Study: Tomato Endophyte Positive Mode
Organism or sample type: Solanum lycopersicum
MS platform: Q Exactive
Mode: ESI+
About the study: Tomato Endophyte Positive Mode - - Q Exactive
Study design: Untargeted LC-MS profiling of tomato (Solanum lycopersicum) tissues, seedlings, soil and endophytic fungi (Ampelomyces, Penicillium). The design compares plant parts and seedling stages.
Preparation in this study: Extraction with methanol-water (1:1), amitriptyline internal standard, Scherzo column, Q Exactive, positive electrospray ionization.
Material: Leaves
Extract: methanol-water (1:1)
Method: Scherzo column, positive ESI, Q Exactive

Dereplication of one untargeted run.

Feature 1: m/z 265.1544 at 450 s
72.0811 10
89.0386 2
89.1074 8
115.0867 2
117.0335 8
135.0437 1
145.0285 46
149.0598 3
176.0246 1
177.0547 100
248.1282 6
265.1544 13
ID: Neutral formula C14H20N2O3 ([M+H]+); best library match Feruloylputrescine, SMILES COc1cc(C=CC(=O)NCCCCN)ccc1O.
Fragment ions: 72.0811 = C4H10N+ | 89.0386 = C7H5+ | 89.1074 = C4H13N2+ | 115.0867 = C5H11N2O+ | 117.0335 = C8H5O+ | 135.0437 = C8H7O2+ | 145.0285 = C9H5O2+ | 149.0598 = C9H9O2+ | 177.0547 = C10H9O3+ feruloyl acylium | 248.1282 = C14H18NO3+ | 265.1544 = precursor

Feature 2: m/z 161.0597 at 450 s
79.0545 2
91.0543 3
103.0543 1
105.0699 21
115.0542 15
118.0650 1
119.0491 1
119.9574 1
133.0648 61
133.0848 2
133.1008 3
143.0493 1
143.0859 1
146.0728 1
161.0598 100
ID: Ion formula C10H9O2+; adduct and structure open. (p = 1.00).
Fragment ions: 91.0543 = C7H7+ | 105.0699 = C8H9+ | 115.0542 = C9H7+ | 133.0648 = C9H9O+ | 161.0598 = precursor

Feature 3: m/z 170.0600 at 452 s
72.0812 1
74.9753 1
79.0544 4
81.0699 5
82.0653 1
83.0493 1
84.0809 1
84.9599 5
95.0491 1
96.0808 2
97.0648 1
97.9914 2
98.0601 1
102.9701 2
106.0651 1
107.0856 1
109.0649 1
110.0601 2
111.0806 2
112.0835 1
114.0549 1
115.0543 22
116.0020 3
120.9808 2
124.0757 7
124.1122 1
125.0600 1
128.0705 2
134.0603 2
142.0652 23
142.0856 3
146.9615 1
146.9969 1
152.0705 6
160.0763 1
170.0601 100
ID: Ion formula C11H8NO+; adduct and structure open. (p = 1.00).
Fragment ions: 115.0543 = C9H7+ | 142.0652 = C10H8N+ | 170.0601 = precursor

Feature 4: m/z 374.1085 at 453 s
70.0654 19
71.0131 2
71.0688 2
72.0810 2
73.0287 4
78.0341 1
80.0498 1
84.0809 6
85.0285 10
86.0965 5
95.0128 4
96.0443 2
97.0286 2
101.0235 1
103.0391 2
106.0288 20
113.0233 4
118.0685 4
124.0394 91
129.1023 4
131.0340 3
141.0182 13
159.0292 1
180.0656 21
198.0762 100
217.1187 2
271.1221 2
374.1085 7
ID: Ion formula C15H20NO10+; adduct and structure open. (p = 1.00).
Fragment ions: 70.0654 = C4H8N+ | 84.0809 = C5H10N+ | 85.0285 = C4H5O2+ | 86.0965 = C5H12N+ | 106.0288 = C6H4NO+ | 113.0233 = C5H5O3+ | 124.0394 = C6H6NO2+ | 141.0182 = C6H5O4+ | 180.0656 = C9H10NO3+ | 198.0762 = C9H12NO4+ | 374.1085 = precursor

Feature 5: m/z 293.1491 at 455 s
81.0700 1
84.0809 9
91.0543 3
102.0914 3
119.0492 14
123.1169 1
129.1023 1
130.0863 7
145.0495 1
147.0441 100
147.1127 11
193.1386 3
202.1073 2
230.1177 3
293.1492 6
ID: C15H21N2O4+; most likely C15H20N2O4 as [M+H]+. No structure assigned. (p = 1.00).
Structure candidates for C15H20N2O4 [M+H]+, most likely first: NC(CCCCNC(=O)C=Cc1ccc(O)cc1)C(=O)O (in silico), p=0.25 | not listed, p=0.75
Fragment ions: 84.0809 = C5H10N+ | 119.0492 = C8H7O+ | 130.0863 = C6H12NO2+ | 147.0441 = C9H7O2+ | 147.1127 = C6H15N2O2+ | 293.1492 = precursor

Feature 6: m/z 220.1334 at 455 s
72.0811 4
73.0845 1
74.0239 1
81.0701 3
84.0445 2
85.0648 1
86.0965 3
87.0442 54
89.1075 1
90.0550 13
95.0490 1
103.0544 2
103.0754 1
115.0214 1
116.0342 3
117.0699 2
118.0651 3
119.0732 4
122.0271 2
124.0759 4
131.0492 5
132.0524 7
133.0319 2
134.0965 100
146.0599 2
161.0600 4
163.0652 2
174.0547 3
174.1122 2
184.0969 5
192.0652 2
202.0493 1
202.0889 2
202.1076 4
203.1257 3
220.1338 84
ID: Ion formula C13H18NO2+; adduct and structure open. (p = 0.97).
Fragment ions: 87.0442 = C4H7O2+ | 90.0550 = C3H8NO2+ | 131.0492 = C9H7O+ | 134.0965 = C9H12N+ | 220.1338 = precursor

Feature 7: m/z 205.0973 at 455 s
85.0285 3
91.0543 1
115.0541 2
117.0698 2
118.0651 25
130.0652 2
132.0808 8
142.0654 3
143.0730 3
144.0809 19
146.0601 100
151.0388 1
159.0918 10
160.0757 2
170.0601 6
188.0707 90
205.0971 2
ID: [M+H]+, C11H12N2O2, NC(Cc1c[nH]c2ccccc12)C(=O)O, Tryptophan [level 2] Ambiguous: O=C(O)CNCc1c[nH]c2ccccc12 fits too.
Fragment ions: 91.0543 = C7H7+ | 115.0541 = C9H7+ | 117.0698 = C9H9+ | 118.0651 = C8H8N+ | 130.0652 = C9H8N+ | 132.0808 = C9H10N+ | 142.0654 = C10H8N+ | 144.0809 = C10H10N+ | 146.0601 = C9H8NO+ | 159.0918 = C10H11N2+ | 160.0757 = C10H10NO+ | 170.0601 = C11H8NO+ | 188.0707 = C11H10NO2+ | 205.0971 = precursor

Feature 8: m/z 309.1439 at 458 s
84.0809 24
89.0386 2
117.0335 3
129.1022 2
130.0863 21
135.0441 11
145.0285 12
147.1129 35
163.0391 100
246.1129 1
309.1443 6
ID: Tentative: Caffeoyl lysine (C15H20N2O5, [M+H]+), NC(CCCCNC(=O)C=Cc1ccc(O)c(O)c1)C(=O)O, or a close isomer.
Fragment ions: 84.0809 = C5H10N+ | 117.0335 = C8H5O+ | 129.1022 = C6H13N2O+ | 130.0863 = C6H12NO2+ | 135.0441 = C8H7O2+ | 145.0285 = C9H5O2+ | 147.1129 = C6H15N2O2+ | 163.0391 = C9H7O3+ | 246.1129 = C14H16NO3+ | 309.1443 = precursor

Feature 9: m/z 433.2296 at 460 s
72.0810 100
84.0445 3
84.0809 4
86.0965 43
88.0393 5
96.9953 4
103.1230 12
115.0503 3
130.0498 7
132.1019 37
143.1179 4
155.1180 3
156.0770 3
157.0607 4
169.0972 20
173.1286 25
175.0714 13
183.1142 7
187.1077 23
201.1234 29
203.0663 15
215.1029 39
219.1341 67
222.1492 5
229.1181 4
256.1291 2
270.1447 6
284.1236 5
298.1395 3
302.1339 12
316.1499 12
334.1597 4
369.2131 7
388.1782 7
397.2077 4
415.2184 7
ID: C18H33N4O8+; most likely C18H32N4O8 as [M+H]+. No structure assigned. (p = 1.00).
Structure candidates for C18H32N4O8 [M+H]+, most likely first: CC(C)CC(NC(=O)C(CO)NC(=O)C(CC(=O)O)NC(=O)C(N)C(C)C)C(=O)O (in silico), p=0.08 | CCC(C)C(NC(=O)C(CO)NC(=O)C(CC(=O)O)NC(=O)C(N)C(C)C)C(=O)O (in silico), p=0.04 | not listed, p=0.88
Fragment ions: 72.0810 = C4H10N+ | 86.0965 = C5H12N+ | 88.0393 = C3H6NO2+ | 103.1230 = C5H15N2+ | 130.0498 = C5H8NO3+ | 132.1019 = C6H14NO2+ | 169.0972 = C8H13N2O2+ | 173.1286 = C8H17N2O2+ | 175.0714 = C6H11N2O4+ | 187.1077 = C8H15N2O3+ | 201.1234 = C9H17N2O3+ | 203.0663 = C7H11N2O5+ | 215.1029 = C9H15N2O4+ | 219.1341 = C9H19N2O4+ | 222.1492 = C13H20NO2+ | 229.1181 = C10H17N2O4+ | 270.1447 = C12H20N3O4+ | 284.1236 = C12H18N3O5+ | 302.1339 = C12H20N3O6+ | 316.1499 = C13H22N3O6+ | 369.2131 = C17H29N4O5+ | 397.2077 = C18H29N4O6+ | 415.2184 = C18H31N4O7+

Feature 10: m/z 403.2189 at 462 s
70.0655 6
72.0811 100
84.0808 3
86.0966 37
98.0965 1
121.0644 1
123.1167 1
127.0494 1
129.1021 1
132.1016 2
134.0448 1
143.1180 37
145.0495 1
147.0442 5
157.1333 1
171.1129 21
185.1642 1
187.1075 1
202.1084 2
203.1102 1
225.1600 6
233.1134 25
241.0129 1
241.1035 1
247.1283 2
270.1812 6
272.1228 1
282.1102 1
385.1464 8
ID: C17H31N4O7+; most likely C17H30N4O7 as [M+H]+. No structure assigned. (p = 0.99).
Structure candidates for C17H30N4O7 [M+H]+, most likely first: CC(C)CC(NC(=O)CN)C(=O)NC(C(=O)NC(CC(=O)O)C(=O)O)C(C)C (in silico), p=0.07 | CCC(C)C(NC(=O)CN)C(=O)NC(C(=O)NC(CC(=O)O)C(=O)O)C(C)C (in silico), p=0.04 | not listed, p=0.89
Fragment ions: 70.0655 = C4H8N+ | 72.0811 = C4H10N+ | 86.0966 = C5H12N+ | 143.1180 = C7H15N2O+ | 147.0442 = C9H7O2+ | 171.1129 = C8H15N2O2+ | 225.1600 = C12H21N2O2+ | 233.1134 = C9H17N2O5+ | 270.1812 = C13H24N3O3+

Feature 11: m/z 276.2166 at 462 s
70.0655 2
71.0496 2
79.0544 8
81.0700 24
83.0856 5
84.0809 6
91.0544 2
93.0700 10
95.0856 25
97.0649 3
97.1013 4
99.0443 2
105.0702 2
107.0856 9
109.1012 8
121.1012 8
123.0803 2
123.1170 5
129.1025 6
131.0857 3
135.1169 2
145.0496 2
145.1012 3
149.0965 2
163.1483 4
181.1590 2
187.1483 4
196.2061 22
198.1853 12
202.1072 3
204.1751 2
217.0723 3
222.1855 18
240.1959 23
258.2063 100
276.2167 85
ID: C14H30NO4+; most likely C14H29NO4 as [M+H]+. No structure assigned. (p = 0.99).
Fragment ions: 79.0544 = C6H7+ | 81.0700 = C6H9+ | 83.0856 = C6H11+ | 84.0809 = C5H10N+ | 93.0700 = C7H9+ | 95.0856 = C7H11+ | 97.1013 = C7H13+ | 107.0856 = C8H11+ | 109.1012 = C8H13+ | 121.1012 = C9H13+ | 123.1170 = C9H15+ | 163.1483 = C12H19+ | 196.2061 = C13H26N+ | 198.1853 = C12H24NO+ | 222.1855 = C14H24NO+ | 240.1959 = C14H26NO2+ | 258.2063 = C14H28NO3+ | 276.2167 = precursor

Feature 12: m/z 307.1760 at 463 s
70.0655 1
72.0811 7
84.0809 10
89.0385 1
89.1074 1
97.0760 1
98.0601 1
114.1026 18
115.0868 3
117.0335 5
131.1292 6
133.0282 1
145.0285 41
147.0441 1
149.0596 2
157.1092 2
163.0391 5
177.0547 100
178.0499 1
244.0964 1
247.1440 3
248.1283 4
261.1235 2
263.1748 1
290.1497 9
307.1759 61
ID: Putatively Feruloyl agmatine (C15H22N4O3, [M+H]+): COc1cc(C=CC(=O)NCCCCN=C(N)N)ccc1O.
Fragment ions: 72.0811 = C4H10N+ | 114.1026 = C5H12N3+ | 131.1292 = C5H15N4+ | 145.0285 = C9H5O2+ | 177.0547 = C10H9O3+ feruloyl acylium | 307.1759 = precursor

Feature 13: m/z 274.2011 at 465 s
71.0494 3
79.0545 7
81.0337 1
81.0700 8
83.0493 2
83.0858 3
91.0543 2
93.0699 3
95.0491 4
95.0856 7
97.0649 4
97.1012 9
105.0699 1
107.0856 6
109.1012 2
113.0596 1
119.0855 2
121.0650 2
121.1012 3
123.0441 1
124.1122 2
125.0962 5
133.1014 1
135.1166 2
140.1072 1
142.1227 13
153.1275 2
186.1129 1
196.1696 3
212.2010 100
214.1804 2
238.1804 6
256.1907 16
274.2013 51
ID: C14H28NO4+; most likely C14H27NO4 as [M+H]+. No structure assigned. (p = 0.84).
Structure candidates for C14H27NO4 [M+H]+, most likely first: CC1NC(CCCCCC(O)CC(=O)O)CCC1O (in silico), p=0.15 | not listed, p=0.85
Fragment ions: 79.0545 = C6H7+ | 81.0700 = C6H9+ | 95.0856 = C7H11+ | 97.0649 = C6H9O+ | 97.1012 = C7H13+ | 107.0856 = C8H11+ | 125.0962 = C8H13O+ | 142.1227 = C8H16NO+ | 212.2010 = C13H26NO+ | 238.1804 = C14H24NO2+ | 256.1907 = C14H26NO3+ | 274.2013 = precursor

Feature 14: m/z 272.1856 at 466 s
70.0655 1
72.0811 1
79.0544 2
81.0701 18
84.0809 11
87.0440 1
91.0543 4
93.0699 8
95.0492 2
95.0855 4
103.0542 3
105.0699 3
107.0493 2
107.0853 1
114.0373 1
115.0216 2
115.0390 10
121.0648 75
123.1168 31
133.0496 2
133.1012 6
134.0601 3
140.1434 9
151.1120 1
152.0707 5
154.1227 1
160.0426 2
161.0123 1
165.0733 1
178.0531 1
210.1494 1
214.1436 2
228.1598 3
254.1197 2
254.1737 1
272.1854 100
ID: Ion formula C14H26NO4+; adduct and structure open. (p = 0.99).
Structure candidates for C14H25NO4 [M+H]+, most likely first: CC1(C)CC(OC(=O)CCCC(=O)O)CC(C)(C)N1, p=0.12 | not listed, p=0.88
Fragment ions: 81.0701 = C6H9+ | 84.0809 = C5H10N+ | 91.0543 = C7H7+ | 93.0699 = C7H9+ | 95.0855 = C7H11+ | 103.0542 = C8H7+ | 105.0699 = C8H9+ | 115.0390 = C5H7O3+ | 121.0648 = C8H9O+ | 123.1168 = C9H15+ | 133.1012 = C10H13+ | 134.0601 = C8H8NO+ | 140.1434 = C9H18N+ | 272.1854 = precursor

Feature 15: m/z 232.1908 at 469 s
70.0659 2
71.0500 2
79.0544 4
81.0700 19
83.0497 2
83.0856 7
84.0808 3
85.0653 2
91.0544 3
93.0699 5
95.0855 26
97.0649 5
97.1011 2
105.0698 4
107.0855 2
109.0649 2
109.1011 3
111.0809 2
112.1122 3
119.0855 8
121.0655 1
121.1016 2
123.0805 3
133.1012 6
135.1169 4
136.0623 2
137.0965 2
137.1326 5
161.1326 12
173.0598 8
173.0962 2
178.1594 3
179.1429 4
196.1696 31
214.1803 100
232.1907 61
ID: C12H26NO3+; most likely C12H25NO3 as [M+H]+. No structure assigned. (p = 0.80).
Fragment ions: 79.0544 = C6H7+ | 81.0700 = C6H9+ | 83.0856 = C6H11+ | 93.0699 = C7H9+ | 95.0855 = C7H11+ | 97.0649 = C6H9O+ | 105.0698 = C8H9+ | 119.0855 = C9H11+ | 133.1012 = C10H13+ | 137.1326 = C10H17+ | 161.1326 = C12H17+ | 196.1696 = C12H22NO+ | 214.1803 = C12H24NO2+ | 232.1907 = precursor

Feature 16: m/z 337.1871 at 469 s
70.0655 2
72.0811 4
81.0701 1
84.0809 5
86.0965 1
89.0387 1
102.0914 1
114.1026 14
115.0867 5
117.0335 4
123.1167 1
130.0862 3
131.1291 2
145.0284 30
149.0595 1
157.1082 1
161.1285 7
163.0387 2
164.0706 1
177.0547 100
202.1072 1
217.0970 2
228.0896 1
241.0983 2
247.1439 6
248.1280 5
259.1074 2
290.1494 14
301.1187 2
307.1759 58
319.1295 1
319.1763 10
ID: C16H25N4O4+; most likely C16H24N4O4 as [M+H]+. No structure assigned. (p = 0.96).
Fragment ions: 72.0811 = C4H10N+ | 84.0809 = C5H10N+ | 114.1026 = C5H12N3+ | 115.0867 = C5H11N2O+ | 145.0284 = C9H5O2+ | 161.1285 = C7H17N2O2+ | 177.0547 = C10H9O3+ | 247.1439 = C14H19N2O2+ | 248.1280 = C14H18NO3+ | 290.1494 = C15H20N3O3+ | 307.1759 = C15H23N4O3+ | 319.1763 = C16H23N4O3+

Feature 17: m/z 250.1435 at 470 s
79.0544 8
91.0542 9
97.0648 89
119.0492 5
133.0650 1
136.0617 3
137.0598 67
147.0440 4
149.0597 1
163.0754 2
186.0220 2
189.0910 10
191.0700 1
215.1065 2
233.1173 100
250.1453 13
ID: Ion formula C14H20NO3+; adduct and structure open. (p = 1.00).
Fragment ions: 79.0544 = C6H7+ | 91.0542 = C7H7+ | 97.0648 = C6H9O+ | 119.0492 = C8H7O+ | 137.0598 = C8H9O2+ | 147.0440 = C9H7O2+ | 189.0910 = C12H13O2+ | 233.1173 = C14H17O3+ | 250.1453 = precursor

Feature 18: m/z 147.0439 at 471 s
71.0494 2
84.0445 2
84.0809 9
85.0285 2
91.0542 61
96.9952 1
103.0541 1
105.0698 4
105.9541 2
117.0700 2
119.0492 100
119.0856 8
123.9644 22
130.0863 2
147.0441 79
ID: Ion formula C9H7O2+; adduct and structure open. (p = 1.00).
Fragment ions: 91.0542 = C7H7+ | 119.0492 = C8H7O+ | 147.0441 = precursor
